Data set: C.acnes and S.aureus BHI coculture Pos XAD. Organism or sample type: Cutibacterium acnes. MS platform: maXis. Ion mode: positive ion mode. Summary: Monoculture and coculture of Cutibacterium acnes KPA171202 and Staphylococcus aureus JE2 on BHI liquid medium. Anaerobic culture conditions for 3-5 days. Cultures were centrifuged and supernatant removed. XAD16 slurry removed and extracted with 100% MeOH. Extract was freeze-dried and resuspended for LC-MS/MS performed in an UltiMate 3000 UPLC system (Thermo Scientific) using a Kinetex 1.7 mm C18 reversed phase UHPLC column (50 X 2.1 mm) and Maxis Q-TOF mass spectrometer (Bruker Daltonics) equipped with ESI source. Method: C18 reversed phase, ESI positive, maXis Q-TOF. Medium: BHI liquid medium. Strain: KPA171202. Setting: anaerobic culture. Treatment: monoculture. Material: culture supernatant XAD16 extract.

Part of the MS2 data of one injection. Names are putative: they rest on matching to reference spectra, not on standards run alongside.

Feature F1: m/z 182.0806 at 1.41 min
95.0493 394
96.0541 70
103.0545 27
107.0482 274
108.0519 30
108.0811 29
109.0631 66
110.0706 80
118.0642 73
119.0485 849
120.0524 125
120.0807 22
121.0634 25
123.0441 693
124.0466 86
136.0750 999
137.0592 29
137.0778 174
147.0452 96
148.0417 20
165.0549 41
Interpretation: Level 3: C9H11NO3 | [M+H]+ | Tyrosine or isomer | NC(Cc1ccc(O)cc1)C(=O)O.
Fragment ions: m/z 165.0549 C9H9O3+ loss of NH3; m/z 136.0750 C8H10NO+ loss of CH2O2; m/z 123.0441 C7H7O2+ loss of C2H5NO; m/z 121.0634 C8H9O+ loss of CH3NO2; m/z 119.0485 C8H7O+ loss of CH5NO2; m/z 107.0482 C7H7O+ loss of C2H5NO2; m/z 103.0545 C8H7+ loss of CH5NO3; m/z 95.0493 C6H7O+ loss of C3H5NO2

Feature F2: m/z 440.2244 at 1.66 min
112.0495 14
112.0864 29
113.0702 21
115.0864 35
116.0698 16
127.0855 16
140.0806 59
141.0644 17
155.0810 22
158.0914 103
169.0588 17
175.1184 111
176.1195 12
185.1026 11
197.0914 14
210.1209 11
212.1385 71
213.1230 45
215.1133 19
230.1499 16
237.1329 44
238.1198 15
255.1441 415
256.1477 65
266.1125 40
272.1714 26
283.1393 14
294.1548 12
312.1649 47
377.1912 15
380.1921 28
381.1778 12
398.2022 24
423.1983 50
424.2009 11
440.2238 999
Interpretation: C18H30N7O6+; most likely C18H29N7O6 as [M+H]+. No structure assigned. (p = 0.99).
Fragment ions: m/z 440.2238 C18H30N7O6+ precursor; m/z 423.1983 C18H27N6O6+ loss of NH3; m/z 398.2022 C17H28N5O6+ loss of CH2N2; m/z 380.1921 C17H26N5O5+ loss of CH4N2O; m/z 312.1649 C13H22N5O4+ loss of C5H8N2O2; m/z 272.1714 C11H22N5O3+ loss of C7H8N2O3; m/z 266.1125 C12H16N3O4+ loss of C6H14N4O2; m/z 255.1441 C11H19N4O3+ loss of C7H11N3O3; m/z 215.1133 C8H15N4O3+; m/z 213.1230 C10H17N2O3+; m/z 212.1385 C10H18N3O2+; m/z 175.1184 C6H15N4O2+; m/z 158.0914 C6H12N3O2+; m/z 155.0810 C7H11N2O2+; m/z 140.0806 C6H10N3O+; m/z 115.0864 C5H11N2O+; m/z 113.0702 C5H9N2O+; m/z 112.0864 C5H10N3+
Possible structures for C18H29N7O6 [M+H]+ (probability): N=C(N)NCCCC(NC(=O)C1CCCN1C(=O)CNC(=O)C1CCC(=O)N1)C(=O)O (in silico) (16%); other (84%)

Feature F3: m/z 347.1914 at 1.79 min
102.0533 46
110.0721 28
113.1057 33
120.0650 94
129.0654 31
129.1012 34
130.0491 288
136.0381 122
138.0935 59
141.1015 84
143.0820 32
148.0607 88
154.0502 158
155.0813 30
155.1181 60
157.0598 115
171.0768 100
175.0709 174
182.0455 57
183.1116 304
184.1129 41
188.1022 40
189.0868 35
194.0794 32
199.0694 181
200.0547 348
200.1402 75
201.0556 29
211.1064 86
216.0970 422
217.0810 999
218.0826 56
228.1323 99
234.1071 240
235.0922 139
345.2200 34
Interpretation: C14H27N4O6+; most likely C14H26N4O6 as [M+H]+. No structure assigned. Class: Polypeptides. (p = 1.00).
Fragment ions: m/z 235.0922 C8H15N2O6+ loss of C6H12N2; m/z 234.1071 C8H16N3O5+ loss of C6H11NO; m/z 217.0810 C8H13N2O5+ loss of C6H14N2O; m/z 216.0970 C8H14N3O4+ loss of C6H13NO2; m/z 211.1064 C10H15N2O3+ loss of C4H12N2O3; m/z 200.0547 C8H10NO5+ loss of C6H17N3O; m/z 188.1022 C7H14N3O3+ loss of C7H13NO3; m/z 183.1116 C9H15N2O2+ loss of C5H12N2O4; m/z 175.0709 C6H11N2O4+ loss of C8H16N2O2; m/z 157.0598 C6H9N2O3+ loss of C8H18N2O3; m/z 155.1181 C8H15N2O+ loss of C6H12N2O5; m/z 154.0502 C7H8NO3+ loss of C7H19N3O3; m/z 148.0607 C5H10NO4+ loss of C9H17N3O2; m/z 141.1015 C7H13N2O+; m/z 136.0381 C7H6NO2+; m/z 130.0491 C5H8NO3+; m/z 120.0650 C4H10NO3+
Possible structures for C14H26N4O6 [M+H]+ (probability): Ile-Asn-Thr, CCC(C)C(N)C(=O)NC(CC(N)=O)C(=O)NC(C(=O)O)C(C)O (10%); Leu-Asn-Thr, CC(C)CC(N)C(=O)NC(CC(N)=O)C(=O)NC(C(=O)O)C(C)O (8%); other (82%)

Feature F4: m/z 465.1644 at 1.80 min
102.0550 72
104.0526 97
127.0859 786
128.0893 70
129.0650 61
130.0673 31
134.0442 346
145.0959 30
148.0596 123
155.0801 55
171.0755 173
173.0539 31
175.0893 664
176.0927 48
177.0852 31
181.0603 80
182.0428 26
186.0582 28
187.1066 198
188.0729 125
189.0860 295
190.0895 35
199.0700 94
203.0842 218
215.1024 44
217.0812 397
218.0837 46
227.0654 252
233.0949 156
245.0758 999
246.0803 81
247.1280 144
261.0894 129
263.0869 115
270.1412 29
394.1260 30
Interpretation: C17H29N4O9S+; most likely C17H28N4O9S as [M+H]+. No structure assigned. (p = 0.99).
Fragment ions: m/z 263.0869 C9H15N2O7+; m/z 261.0894 C10H17N2O4S+; m/z 247.1280 C10H19N2O5+; m/z 245.0758 C9H13N2O6+; m/z 227.0654 C9H11N2O5+; m/z 217.0812 C8H13N2O5+; m/z 215.1024 C9H15N2O4+; m/z 199.0700 C8H11N2O4+; m/z 189.0860 C7H13N2O4+; m/z 188.0729 C8H14NO2S+; m/z 187.1066 C8H15N2O3+; m/z 181.0603 C8H9N2O3+; m/z 175.0893 C7H15N2OS+; m/z 171.0755 C7H11N2O3+; m/z 155.0801 C7H11N2O2+; m/z 148.0596 C5H10NO4+; m/z 134.0442 C4H8NO4+; m/z 129.0650 C5H9N2O2+; m/z 127.0859 C6H11N2O+; m/z 104.0526 C4H10NS+; m/z 102.0550 C4H8NO2+
Possible structures for C17H28N4O9S [M+H]+ (probability): CSCCC(NC(=O)C(C)N)C(=O)NC(CCC(=O)O)C(=O)NC(CC(=O)O)C(=O)O (in silico) (22%); other (78%)

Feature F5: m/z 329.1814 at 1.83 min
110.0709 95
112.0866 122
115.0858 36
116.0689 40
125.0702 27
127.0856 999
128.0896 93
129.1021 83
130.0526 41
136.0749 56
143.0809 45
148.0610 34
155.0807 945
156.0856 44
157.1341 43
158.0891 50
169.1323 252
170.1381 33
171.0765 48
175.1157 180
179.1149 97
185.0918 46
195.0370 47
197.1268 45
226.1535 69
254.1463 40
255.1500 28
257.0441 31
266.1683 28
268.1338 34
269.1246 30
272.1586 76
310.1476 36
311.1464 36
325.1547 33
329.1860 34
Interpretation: C14H25N4O5+; most likely C14H24N4O5 as [M+H]+. No structure assigned. Class: Polypeptides. (p = 0.94).
Fragment ions: m/z 272.1586 C12H22N3O4+ loss of C2H3NO; m/z 226.1535 C11H20N3O2+ loss of C3H5NO3; m/z 197.1268 C10H17N2O2+ loss of C4H8N2O3; m/z 185.0918 C8H13N2O3+ loss of C6H12N2O2; m/z 171.0765 C7H11N2O3+ loss of C7H14N2O2; m/z 169.1323 C9H17N2O+ loss of C5H8N2O4; m/z 155.0807 C7H11N2O2+ loss of C7H14N2O3; m/z 143.0809 C6H11N2O2+ loss of C8H14N2O3; m/z 136.0749 C8H10NO+ loss of C6H15N3O4; m/z 129.1021 C6H13N2O+; m/z 127.0856 C6H11N2O+; m/z 112.0866 C5H10N3+; m/z 110.0709 C5H8N3+
Possible structures for C14H24N4O5 [M+H]+ (probability): CC(C)C(NC(=O)C1CCCN1C(=O)CN)C(=O)NCC(=O)O (in silico) (17%); other (83%)

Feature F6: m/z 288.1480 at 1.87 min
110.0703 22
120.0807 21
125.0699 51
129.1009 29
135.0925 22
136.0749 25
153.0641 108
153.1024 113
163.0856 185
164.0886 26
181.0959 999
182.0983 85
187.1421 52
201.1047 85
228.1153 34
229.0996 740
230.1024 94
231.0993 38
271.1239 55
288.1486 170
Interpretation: C11H22N5O2S+; most likely C11H21N5O2S as [M+H]+. No structure assigned. (p = 0.90).
Fragment ions: m/z 288.1486 C11H22N5O2S+ precursor; m/z 229.0996 C10H17N2O2S+ loss of CH5N3; m/z 201.1047 C9H17N2OS+ loss of C2H5N3O; m/z 181.0959 C9H13N2O2+ loss of C2H9N3S; m/z 163.0856 C9H11N2O+ loss of C2H11N3OS; m/z 153.1024 C8H13N2O+ loss of C3H9N3OS; m/z 153.0641 C5H7N5O+•; m/z 125.0699 C6H9N2O+ loss of C5H13N3OS
Possible structures for C11H21N5O2S [M+H]+ (probability): CSCCC1NC(=O)C(CCCNC(=N)N)NC1=O (in silico) (20%); other (80%)

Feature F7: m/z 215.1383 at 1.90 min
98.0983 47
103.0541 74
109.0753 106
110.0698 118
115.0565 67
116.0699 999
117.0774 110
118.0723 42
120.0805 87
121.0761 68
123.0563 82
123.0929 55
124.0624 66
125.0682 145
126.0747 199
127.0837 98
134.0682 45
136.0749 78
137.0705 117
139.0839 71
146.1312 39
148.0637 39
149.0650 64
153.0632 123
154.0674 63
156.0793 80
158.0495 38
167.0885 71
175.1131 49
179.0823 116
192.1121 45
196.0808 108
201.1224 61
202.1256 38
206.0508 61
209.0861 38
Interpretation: Composition C10H19N2O3+; not identified further. Class: Carboxylic acids and derivatives. Possibly formed in the source. (p = 0.95).
Fragment ions: m/z 201.1224 C9H17N2O3+ loss of CH2; m/z 137.0705 C7H9N2O+ loss of C3H10O2; m/z 136.0749 C8H10NO+ loss of C2H9NO2; m/z 121.0761 C7H9N2+ loss of C3H10O3; m/z 120.0805 C8H10N+ loss of C2H9NO3; m/z 116.0699 C5H10NO2+ loss of C5H9NO; m/z 109.0753 C6H9N2+ loss of C4H10O3; m/z 103.0541 C8H7+ loss of C2H12N2O3

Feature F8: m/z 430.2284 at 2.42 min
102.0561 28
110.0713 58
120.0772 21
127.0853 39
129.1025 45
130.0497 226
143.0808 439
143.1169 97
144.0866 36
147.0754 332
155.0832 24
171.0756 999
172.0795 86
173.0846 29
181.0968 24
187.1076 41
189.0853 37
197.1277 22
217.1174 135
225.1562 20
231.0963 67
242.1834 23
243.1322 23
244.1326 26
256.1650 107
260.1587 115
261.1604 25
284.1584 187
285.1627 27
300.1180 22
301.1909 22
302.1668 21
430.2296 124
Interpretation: C18H32N5O7+; most likely C18H31N5O7 as [M+H]+. No structure assigned. (p = 0.96).
Fragment ions: m/z 430.2296 C18H32N5O7+ precursor; m/z 284.1584 C13H22N3O4+ loss of C5H10N2O3; m/z 260.1587 C11H22N3O4+ loss of C7H10N2O3; m/z 256.1650 C12H22N3O3+ loss of C6H10N2O4; m/z 231.0963 C9H15N2O5+ loss of C9H17N3O2; m/z 217.1174 C9H17N2O4+; m/z 187.1076 C8H15N2O3+; m/z 171.0756 C7H11N2O3+; m/z 147.0754 C5H11N2O3+; m/z 143.1169 C7H15N2O+; m/z 143.0808 C6H11N2O2+; m/z 130.0497 C5H8NO3+; m/z 129.1025 C6H13N2O+; m/z 110.0713 C5H8N3+

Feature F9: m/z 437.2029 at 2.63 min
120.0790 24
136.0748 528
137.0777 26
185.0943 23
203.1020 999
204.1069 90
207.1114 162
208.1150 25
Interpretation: C20H29N4O7+; most likely C20H28N4O7 as [M+H]+. No structure assigned. (p = 0.94).
Fragment ions: m/z 207.1114 C11H15N2O2+; m/z 203.1020 C8H15N2O4+; m/z 136.0748 C8H10NO+
Possible structures for C20H28N4O7 [M+H]+ (probability): CC(N)C(=O)NC(Cc1ccc(O)cc1)C(=O)N1CCCC1C(=O)NC(CO)C(=O)O (in silico) (21%); other (79%)

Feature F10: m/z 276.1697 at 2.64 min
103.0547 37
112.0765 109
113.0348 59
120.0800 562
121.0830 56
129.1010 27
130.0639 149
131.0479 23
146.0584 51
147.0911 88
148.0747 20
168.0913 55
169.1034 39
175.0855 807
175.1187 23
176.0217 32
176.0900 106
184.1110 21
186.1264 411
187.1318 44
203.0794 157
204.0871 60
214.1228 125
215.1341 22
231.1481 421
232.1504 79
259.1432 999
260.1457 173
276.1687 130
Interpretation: Composition C15H22N3O2+; not identified further. (p = 1.00).
Fragment ions: m/z 276.1687 C15H22N3O2+ precursor; m/z 259.1432 C15H19N2O2+ loss of NH3; m/z 231.1481 C14H19N2O+ loss of CH3NO; m/z 214.1228 C14H16NO+ loss of CH6N2O; m/z 186.1264 C13H16N+ loss of C2H6N2O2; m/z 175.0855 C10H11N2O+ loss of C5H11NO; m/z 147.0911 C9H11N2+ loss of C6H11NO2; m/z 130.0639 C9H8N+ loss of C6H14N2O2; m/z 120.0800 C8H10N+ loss of C7H12N2O2; m/z 113.0348 C4H5N2O2+ loss of C11H17N
Possible structures for C15H21N3O2 [M+H]+ (probability): 3-(4-aminobutyl)-6-benzylpiperazine-2,5-dione, NCCCCC1NC(=O)C(Cc2ccccc2)NC1=O (18%); CC(C)(N)CC1NC(=O)C(Cc2ccccc2)NC1=O (in silico) (3%); other (79%)

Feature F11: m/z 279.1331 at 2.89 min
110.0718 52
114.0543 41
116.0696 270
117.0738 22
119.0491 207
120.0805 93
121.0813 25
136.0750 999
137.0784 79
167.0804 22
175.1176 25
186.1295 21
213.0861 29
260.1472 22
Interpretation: Tentative: tyrosyl-proline (C14H18N2O4, [M+H]+), NC(Cc1ccc(O)cc1)C(=O)N1CCCC1C(=O)O, or a close isomer.
Fragment ions: m/z 136.0750 C8H10NO+ loss of C6H9NO3; m/z 120.0805 C8H10N+ loss of C6H9NO4; m/z 119.0491 C8H7O+ loss of C6H12N2O3; m/z 116.0696 C5H10NO2+ loss of C9H9NO2; m/z 114.0543 C5H8NO2+ loss of C9H11NO2

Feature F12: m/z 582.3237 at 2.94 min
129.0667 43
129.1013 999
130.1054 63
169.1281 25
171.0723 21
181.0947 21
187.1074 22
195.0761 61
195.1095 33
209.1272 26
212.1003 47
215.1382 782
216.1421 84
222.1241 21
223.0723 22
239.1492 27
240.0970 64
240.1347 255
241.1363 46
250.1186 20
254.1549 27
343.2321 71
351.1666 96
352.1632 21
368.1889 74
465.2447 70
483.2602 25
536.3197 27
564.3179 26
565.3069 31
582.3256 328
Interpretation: C26H44N7O8+; most likely C26H43N7O8 as [M+H]+. No structure assigned. (p = 0.99).
Fragment ions: m/z 582.3256 C26H44N7O8+ precursor; m/z 465.2447 C21H33N6O6+ loss of C5H11NO2; m/z 343.2321 C16H31N4O4+; m/z 240.1347 C13H20O4+•; m/z 240.0970 C10H14N3O4+; m/z 215.1382 C10H19N2O3+; m/z 195.0761 C9H11N2O3+; m/z 129.1013 C6H13N2O+
Possible structures for C26H43N7O8 [M+H]+ (probability): CC(C)C(NC(=O)C1CCCN1C(=O)C(CCCCN)NC(=O)C(CCC(N)=O)NC(=O)C1CCC(=O)N1)C(=O)O (in silico) (17%); other (83%)

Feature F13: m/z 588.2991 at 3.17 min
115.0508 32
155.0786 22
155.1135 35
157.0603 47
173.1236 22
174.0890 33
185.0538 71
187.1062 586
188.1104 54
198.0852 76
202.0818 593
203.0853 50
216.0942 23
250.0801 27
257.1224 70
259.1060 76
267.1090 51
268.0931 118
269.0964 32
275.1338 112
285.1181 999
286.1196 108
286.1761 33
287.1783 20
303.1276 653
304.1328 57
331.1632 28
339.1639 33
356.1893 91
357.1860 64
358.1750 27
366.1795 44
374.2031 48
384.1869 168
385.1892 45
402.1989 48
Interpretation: C24H42N7O10+; most likely C24H41N7O10 as [M+H]+. No structure assigned. (p = 0.96).
Fragment ions: m/z 384.1869 C16H26N5O6+; m/z 366.1795 C21H24N3O3+; m/z 356.1893 C14H30NO9+; m/z 303.1276 C10H23O10+; m/z 285.1181 C11H17N4O5+; m/z 275.1338 C10H19N4O5+; m/z 268.0931 C12H10N7O+; m/z 259.1060 C14H15N2O3+; m/z 257.1224 C9H21O8+; m/z 202.0818 C7H12N3O4+; m/z 187.1062 C8H15N2O3+; m/z 157.0603 C6H9N2O3+

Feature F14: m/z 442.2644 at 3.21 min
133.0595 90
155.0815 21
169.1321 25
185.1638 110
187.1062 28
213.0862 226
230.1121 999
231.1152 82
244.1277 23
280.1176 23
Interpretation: C20H36N5O6+; most likely C20H35N5O6 as [M+H]+. No structure assigned. (p = 0.99).
Fragment ions: m/z 230.1121 C9H16N3O4+; m/z 213.0862 C9H13N2O4+; m/z 185.1638 C10H21N2O+; m/z 133.0595 C4H9N2O3+
Possible structures for C20H35N5O6 [M+H]+ (probability): CCC(C)C(N)C(=O)NC(C(=O)N1CCCC1C(=O)NC(CC(N)=O)C(=O)O)C(C)C (in silico) (10%); CC(C)CC(N)C(=O)NC(C(=O)N1CCCC1C(=O)NC(CC(N)=O)C(=O)O)C(C)C (in silico) (7%); other (83%)

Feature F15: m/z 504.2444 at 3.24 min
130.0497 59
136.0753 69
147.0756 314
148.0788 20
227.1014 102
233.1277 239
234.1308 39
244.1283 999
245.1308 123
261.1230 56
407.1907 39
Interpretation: C24H34N5O7+; most likely C24H33N5O7 as [M+H]+. No structure assigned. Class: Polypeptides. (p = 0.99).
Fragment ions: m/z 261.1230 C14H17N2O3+; m/z 244.1283 C10H18N3O4+; m/z 233.1277 C13H17N2O2+; m/z 227.1014 C10H15N2O4+; m/z 147.0756 C5H11N2O3+; m/z 136.0753 C8H10NO+; m/z 130.0497 C5H8NO3+
Possible structures for C24H33N5O7 [M+H]+ (probability): NC(=O)CCC(NC(=O)C1CCCN1C(=O)C(Cc1ccc(O)cc1)NC(=O)C1CCCN1)C(=O)O (in silico) (23%); other (77%)

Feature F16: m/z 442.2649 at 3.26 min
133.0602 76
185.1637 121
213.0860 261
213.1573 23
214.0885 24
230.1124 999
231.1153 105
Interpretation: C20H36N5O6+; most likely C20H35N5O6 as [M+H]+. No structure assigned. (p = 1.00).
Fragment ions: m/z 230.1124 C9H16N3O4+; m/z 213.0860 C9H13N2O4+; m/z 185.1637 C10H21N2O+; m/z 133.0602 C4H9N2O3+
Possible structures for C20H35N5O6 [M+H]+ (probability): CCC(C)C(N)C(=O)NC(C(=O)N1CCCC1C(=O)NC(CC(N)=O)C(=O)O)C(C)C (in silico) (10%); CC(C)CC(N)C(=O)NC(C(=O)N1CCCC1C(=O)NC(CC(N)=O)C(=O)O)C(C)C (in silico) (7%); other (83%)

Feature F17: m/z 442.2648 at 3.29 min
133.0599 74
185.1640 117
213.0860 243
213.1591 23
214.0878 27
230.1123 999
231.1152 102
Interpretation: C20H36N5O6+; most likely C20H35N5O6 as [M+H]+. No structure assigned. (p = 1.00).
Fragment ions: m/z 230.1123 C9H16N3O4+; m/z 213.0860 C9H13N2O4+; m/z 185.1640 C10H21N2O+; m/z 133.0599 C4H9N2O3+
Possible structures for C20H35N5O6 [M+H]+ (probability): CCC(C)C(N)C(=O)NC(C(=O)N1CCCC1C(=O)NC(CC(N)=O)C(=O)O)C(C)C (in silico) (10%); CC(C)CC(N)C(=O)NC(C(=O)N1CCCC1C(=O)NC(CC(N)=O)C(=O)O)C(C)C (in silico) (7%); other (83%)

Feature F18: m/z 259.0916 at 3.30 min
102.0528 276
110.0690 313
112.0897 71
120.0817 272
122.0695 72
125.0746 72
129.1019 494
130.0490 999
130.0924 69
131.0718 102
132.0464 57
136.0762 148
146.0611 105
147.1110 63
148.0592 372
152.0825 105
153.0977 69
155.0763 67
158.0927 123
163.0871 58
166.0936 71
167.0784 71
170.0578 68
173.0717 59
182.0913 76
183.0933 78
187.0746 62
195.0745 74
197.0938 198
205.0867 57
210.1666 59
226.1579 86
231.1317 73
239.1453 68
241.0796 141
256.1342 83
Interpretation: Composition C10H15N2O6+; not identified further. (p = 0.98).
Fragment ions: m/z 152.0825 C9H12O2+•; m/z 148.0592 C5H10NO4+ loss of C5H5NO2; m/z 131.0718 C9H9N+•; m/z 130.0490 C5H8NO3+ loss of C5H7NO3; m/z 129.1019 C6H13N2O+ loss of C4H2O5
